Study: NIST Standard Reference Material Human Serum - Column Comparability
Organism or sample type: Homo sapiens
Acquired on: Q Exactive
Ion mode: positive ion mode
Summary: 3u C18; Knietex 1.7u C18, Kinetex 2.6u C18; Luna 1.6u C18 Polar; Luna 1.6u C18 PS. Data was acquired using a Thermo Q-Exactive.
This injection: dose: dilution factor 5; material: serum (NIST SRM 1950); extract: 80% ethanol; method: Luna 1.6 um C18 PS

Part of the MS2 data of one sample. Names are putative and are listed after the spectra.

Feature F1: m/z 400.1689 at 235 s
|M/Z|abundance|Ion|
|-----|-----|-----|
|158.1182|5|C8H16NO2+|
|221.1075|100|C15H13N2+|
|222.1113|7||
|247.1226|9|C17H15N2+|
|269.0740|11|C15H13N2OS+|
|352.2018|31|C21H26N3O2+|
|353.2049|4||
|400.1688|37|precursor|
Feature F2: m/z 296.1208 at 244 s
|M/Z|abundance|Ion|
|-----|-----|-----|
|70.0654|6|C4H8N+|
|84.9596|4||
|105.1086|1||
|158.9282|1||
|176.9380|3||
|204.9330|2||
|210.0370|22|C13H8NS+|
|214.9166|1||
|221.1074|8|C15H13N2+|
|222.9435|2||
|225.1715|1||
|227.0639|8|C13H11N2S+|
|232.9279|17||
|250.9380|17||
|253.0790|26|C15H13N2S+|
|279.0943|5|C17H15N2S+|
|283.9414|1||
|296.1207|100|precursor|
Feature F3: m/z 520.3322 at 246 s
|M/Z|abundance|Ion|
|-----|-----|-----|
|87.0440|8|C4H7O2+|
|89.0597|100|C4H9O2+|
|90.0629|2||
|131.0702|2|C6H11O3+|
|133.0857|63|C6H13O3+|
|177.1118|18|C8H17O4+|
|221.1378|2|C10H21O5+|
|447.3449|3||
|503.3087|7||
Feature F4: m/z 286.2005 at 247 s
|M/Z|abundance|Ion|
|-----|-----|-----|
|60.0811|11|C3H10N+|
|85.0284|100|C4H5O2+|
|86.0317|3||
|97.1011|5|C7H13+|
|125.0959|2||
|144.1017|2||
|227.1277|13|C12H19O4+|
|286.2006|44|precursor|
Feature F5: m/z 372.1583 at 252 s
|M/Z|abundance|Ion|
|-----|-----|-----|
|148.0503|26|C7H6N3O+|
|148.0867|6|C8H10N3+|
|176.0817|100|C9H10N3O+|
|177.0854|4||
|372.1584|72|precursor|
Feature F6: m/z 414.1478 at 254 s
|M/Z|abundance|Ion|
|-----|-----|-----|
|221.1073|100|C15H13N2+|
|222.1109|7||
|247.1229|9|C17H15N2+|
|269.0727|13||
|366.1806|32|C21H24N3O3+|
|367.1858|3||
|414.1481|41|precursor|
Feature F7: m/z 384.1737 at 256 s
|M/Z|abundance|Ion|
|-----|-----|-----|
|158.1174|7|C8H16NO2+|
|210.0359|5||
|221.1073|15|C15H13N2+|
|247.1234|3|C17H15N2+|
|253.0790|100|C15H13N2S+|
|254.0822|8||
|279.0943|16|C17H15N2S+|
|384.1739|47|precursor|
Feature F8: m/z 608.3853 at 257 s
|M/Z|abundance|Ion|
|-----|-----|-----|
|87.0443|6|C4H7O2+|
|89.0597|100|C4H9O2+|
|133.0856|59|C6H13O3+|
|135.9213|4||
|145.1696|3||
|166.8113|3||
|177.1120|14|C8H17O4+|
|210.2568|3||
Feature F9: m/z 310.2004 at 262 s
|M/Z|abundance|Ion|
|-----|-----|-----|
|60.0812|7|C3H10N+|
|79.0544|2||
|81.0700|5|C6H9+|
|85.0285|100|C4H5O2+|
|93.0699|6|C7H9+|
|105.0698|3||
|107.0856|2||
|121.1007|10|C9H13+|
|157.0499|9|C7H9O4+|
|251.1273|7|C14H19O4+|
|310.2002|27|precursor|
Feature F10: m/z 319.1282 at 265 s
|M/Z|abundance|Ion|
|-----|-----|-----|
|55.0183|2||
|138.0540|2||
|213.1020|3||
|226.0741|19|C13H10N2O2+•|
|227.1187|3||
|229.0957|19||
|240.0900|9||
|241.0969|97|C14H13N2O2+|
|242.1003|6||
|255.1121|13|C15H15N2O2+|
|255.8801|3||
|256.0963|56|C15H14NO3+|
|257.1008|9||
|283.1069|100|C16H15N2O3+|
|284.0876|4||
|301.1169|28|C16H17N2O4+|
|302.0987|14||
Feature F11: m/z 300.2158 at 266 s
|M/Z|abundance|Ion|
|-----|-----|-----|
|60.0812|11|C3H10N+|
|69.0702|13|C5H9+|
|85.0284|100|C4H5O2+|
|89.0596|4||
|111.1169|10|C8H15+|
|133.0856|3||
|139.1118|16|C9H15O+|
|197.8908|3||
|215.9012|4||
|235.8709|5||
|235.9137|4||
|241.0972|12||
|241.1435|16|C13H21O4+|
|253.8808|11||
|276.8964|3||
|283.1080|12||
|296.3555|3||
|300.2162|52|precursor|
Feature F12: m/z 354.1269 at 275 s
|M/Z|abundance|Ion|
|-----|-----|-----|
|84.0808|13|C5H10N+|
|210.0369|22|C13H8NS+|
|211.0398|1||
|221.1072|20|C15H13N2+|
|222.1101|1||
|247.1227|2||
|253.0790|61|C15H13N2S+|
|254.0820|6||
|279.0945|11|C17H15N2S+|
|354.1270|100|precursor|
Feature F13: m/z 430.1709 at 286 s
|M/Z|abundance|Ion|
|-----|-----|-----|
|85.0282|6|C4H5O2+|
|141.0182|31|C6H5O4+|
|145.1018|8|C11H13+|
|159.0292|8|C6H7O5+|
|173.0958|47|C12H13O+|
|191.1065|100|C12H15O2+|
|219.1011|60|C13H15O3+|
|377.1251|9||
Feature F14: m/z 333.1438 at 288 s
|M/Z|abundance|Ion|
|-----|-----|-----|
|136.0756|21|C8H10NO+|
|138.0547|14|C7H8NO2+|
|148.0755|23|C9H10NO+|
|162.0910|14|C10H12NO+|
|172.0753|10|C11H10NO+|
|174.0912|50|C11H12NO+|
|188.0704|16|C11H10NO2+|
|190.0861|22|C11H12NO2+|
|191.0812|100|C10H11N2O2+|
|212.0912|11|C10H14NO4+|
|215.1179|31|C13H15N2O+|
|216.1019|45|C13H14NO2+|
|231.1128|26|C13H15N2O2+|
|232.1197|11|C13H16N2O2+•|
|243.1128|10|C14H15N2O2+|
|269.1280|19|C16H17N2O2+|
|315.1329|32|C17H19N2O4+|
|333.1438|57|precursor|
Feature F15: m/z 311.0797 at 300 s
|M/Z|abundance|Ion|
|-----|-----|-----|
|68.0498|4||
|92.0494|13|C6H6N+|
|108.0442|38|C6H6NO+|
|110.0599|4|C6H8NO+|
|127.0502|3|C5H7N2O2+|
|154.0604|5|C6H8N3O2+|
|155.0686|7||
|156.0112|71|C6H6NO2S+|
|156.0767|74|C6H10N3O2+|
|173.0582|4||
|218.0230|10|C6H8N3O4S+|
|230.0793|5||
|245.1029|20|C12H13N4O2+|
|311.0799|100|precursor|
Feature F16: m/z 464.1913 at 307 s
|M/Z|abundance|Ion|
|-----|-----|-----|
|112.0755|2||
|137.0594|12|C8H9O2+|
|203.0702|83|C12H11O3+|
|204.0731|3||
|288.1589|100|C17H22NO3+|
|289.1614|7||
|464.1923|10|precursor|
Feature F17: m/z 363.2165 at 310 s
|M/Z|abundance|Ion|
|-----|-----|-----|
|97.0648|20|C6H9O+|
|109.0648|11|C7H9O+|
|119.0855|10|C9H11+|
|121.0647|82|C8H9O+|
|123.0801|13|C8H11O+|
|145.1011|11|C11H13+|
|147.1167|13|C11H15+|
|157.1012|10|C12H13+|
|187.1115|10|C13H15O+|
|241.1587|9|C17H21O+|
|267.1754|17||
|269.1891|14|C19H25O+|
|291.1740|9|C21H23O+|
|297.1846|13|C20H25O2+|
|309.1845|24|C21H25O2+|
|327.1950|26|C21H27O3+|
|345.2091|12||
|363.2167|100|precursor|
Feature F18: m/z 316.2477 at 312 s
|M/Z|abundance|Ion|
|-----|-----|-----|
|60.0812|10|C3H10N+|
|85.0285|100|C4H5O2+|
|86.0317|2||
|144.1018|3|C7H14NO2+|
|155.1430|5|C10H19O+|
|257.1744|9|C14H25O4+|
|316.2478|41|precursor|
Feature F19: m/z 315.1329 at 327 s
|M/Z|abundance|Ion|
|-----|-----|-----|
|81.0698|10|C6H9+|
|85.0648|18|C5H9O+|
|127.0754|7|C7H11O2+|
|160.0757|7|C10H10NO+|
|161.0701|13|C9H9N2O+|
|186.0913|45|C12H12NO+|
|212.9220|8||
|215.1184|12|C13H15N2O+|
|227.1179|8|C14H15N2O+|
|242.1042|8||
|243.1125|96|C14H15N2O2+|
|244.1149|9||
|246.1127|11|C14H16NO3+|
|268.9108|14||
|269.1283|28|C16H17N2O2+|
|287.1380|33|C16H19N2O3+|
|297.1217|25||
|315.1329|100|precursor|
Feature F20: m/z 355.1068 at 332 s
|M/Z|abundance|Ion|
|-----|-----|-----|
|72.0447|2||
|156.0112|4|C6H6NO2S+|
|161.0705|2||
|168.0766|5|C7H10N3O2+|
|186.0657|5|C10H8N3O+|
|187.0741|2||
|200.0816|9|C11H10N3O+|
|242.0922|5|C13H12N3O2+|
|243.0865|17|C12H11N4O2+|
|244.0952|18|C12H12N4O2+•|
|257.1030|15|C13H13N4O2+|
|259.1183|86|C13H15N4O2+|
|260.1217|7||
|305.0693|100|C13H13N4O3S+|
|306.0714|8||
|308.8979|4||
|323.0803|12|C13H15N4O4S+|

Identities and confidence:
F1 (400.1689): Level 2: Quetiapine Sulfoxide | C21H25N3O3S | [M+H]+ | [O-][S+]1c2ccccc2N=C(N2CCN(CCOCCO)CC2)c2ccccc21 Regioisomers cannot be ruled out by MS2.
F2 (296.1208): [M+H]+ of C17H17N3S: c1ccc2c(c1)N=C(N1CCNCC1)c1ccccc1S2.
Ranked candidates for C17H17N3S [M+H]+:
c1ccc2c(c1)N=C(N1CCNCC1)c1ccccc1S2, p=96%
none of these, p=4%
F3 (520.3322): [M+NH4]+ of undecaethylene glycol (C22H46O12); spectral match. OCCOCCOCCOCCOCCOCCOCCOCCOCCOCCOCCO
F4 (286.2005): Composition C15H28NO4+; not identified further. Likely class: Fatty Acyls.
F5 (372.1583): [M+H]+ of C19H22ClN5O: Trazodone, O=c1n(CCCN2CCN(c3cccc(Cl)c3)CC2)nc2ccccn12. Likely class: Diazinanes.
Ranked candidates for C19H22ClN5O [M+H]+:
Trazodone, O=c1n(CCCN2CCN(c3cccc(Cl)c3)CC2)nc2ccccn12, p=100%
none of these, p=0%
F6 (414.1478): Likely formula C21H23N3O4S ([M+H]+, ion C21H24N3O4S+).
Ranked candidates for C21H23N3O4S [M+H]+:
O=C(O)COCCN1CCN(C2=Nc3ccccc3S(=O)c3ccccc32)CC1 (in silico), p=20%
none of these, p=80%
F7 (384.1737): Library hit: Quetiapine; C21H25N3O2S; [M+H]+; O(CCO)CCN1CCN(C2=Nc3ccccc3Sc3ccccc32)CC1.
F8 (608.3853): [M+NH4]+ of C26H54O14: HO-PEG13-OH, OCCOCCOCCOCCOCCOCCOCCOCCOCCOCCOCCOCCOCCO. Likely class: Organooxygen compounds.
Ranked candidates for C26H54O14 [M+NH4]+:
HO-PEG13-OH, OCCOCCOCCOCCOCCOCCOCCOCCOCCOCCOCCOCCOCCO, p=96%
none of these, p=4%
F9 (310.2004): Lipid: CAR 10:3 (C17H27NO4, [M+H]+).
F10 (319.1282): Likely formula C16H18N2O5 ([M+H]+, ion C16H19N2O5+).
Ranked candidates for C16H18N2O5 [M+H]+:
C=CC1=C(C)C(=O)NC1(O)C=C1NC(=O)C(CCC(=O)O)=C1C, p=19%
C=CC1=C(C)C(=O)NC1=CC1(O)NC(=O)C(CCC(=O)O)=C1C, p=8%
C=CC1=C(C)C(O)(C=C2NC(=O)C(CCC(=O)O)=C2C)NC1=O, p=6%
none of these, p=67%
F11 (300.2158): Lipid: CAR 9:1 (C16H29NO4, [M+H]+). The chain is known only by its carbons and double bonds.
F12 (354.1269): Likely formula C19H19N3O2S ([M+H]+, ion C19H20N3O2S+).
Ranked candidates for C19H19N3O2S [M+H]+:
O=C(O)CN1CCN(C2=Nc3ccccc3Sc3ccccc32)CC1 (in silico), p=20%
none of these, p=80%
F13 (430.1709): Likely formula C19H24O10 ([M+NH4]+, ion C19H28NO10+).
Ranked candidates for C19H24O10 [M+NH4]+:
CC(Cc1ccc(C(C)C(=O)OC2OC(C(=O)O)C(O)C(O)C2O)cc1)C(=O)O, p=14%
CC(Cc1ccc(C(C)C(=O)O)cc1)C(=O)OC1OC(C(=O)O)C(O)C(O)C1O (in silico), p=4%
none of these, p=82%
F14 (333.1438): Likely formula C17H20N2O5 ([M+H]+, ion C17H21N2O5+).
F15 (311.0797): [M+H]+ of Sulfadimethoxine (C12H14N4O4S); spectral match. COc1cc(NS(=O)(=O)c2ccc(N)cc2)nc(OC)n1 Ambiguous: Sulfadoxine (COc1ncnc(NS(=O)(=O)c2ccc(N)cc2)c1OC) fits too.
F16 (464.1913): Likely formula C23H29NO9 ([M+H]+, ion C23H30NO9+). Likely class: Organooxygen compounds.
Ranked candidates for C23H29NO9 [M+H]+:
COc1cc(C=CC=CC(=O)N2CCCCC2)ccc1OC1OC(C(=O)O)C(O)C(O)C1O (in silico), p=21%
COc1ccc(C=CC=CC(=O)N2CCCCC2)cc1OC1OC(C(=O)O)C(O)C(O)C1O (in silico), p=3%
none of these, p=76%
F17 (363.2165): [M+H]+, C21H30O5, CC12CCC(=O)C=C1CCC1C2C(O)CC2(C)C1CCC2(O)C(=O)CO, Hydrocortisone [level 2] Regioisomers cannot be ruled out by MS2.
F18 (316.2477): C17H33NO4, seen as [M+H]+: CAR 10:0.
F19 (315.1329): Composition C17H19N2O4+; not identified further.
F20 (355.1068): Likely formula C14H18N4O5S ([M+H]+, ion C14H19N4O5S+).
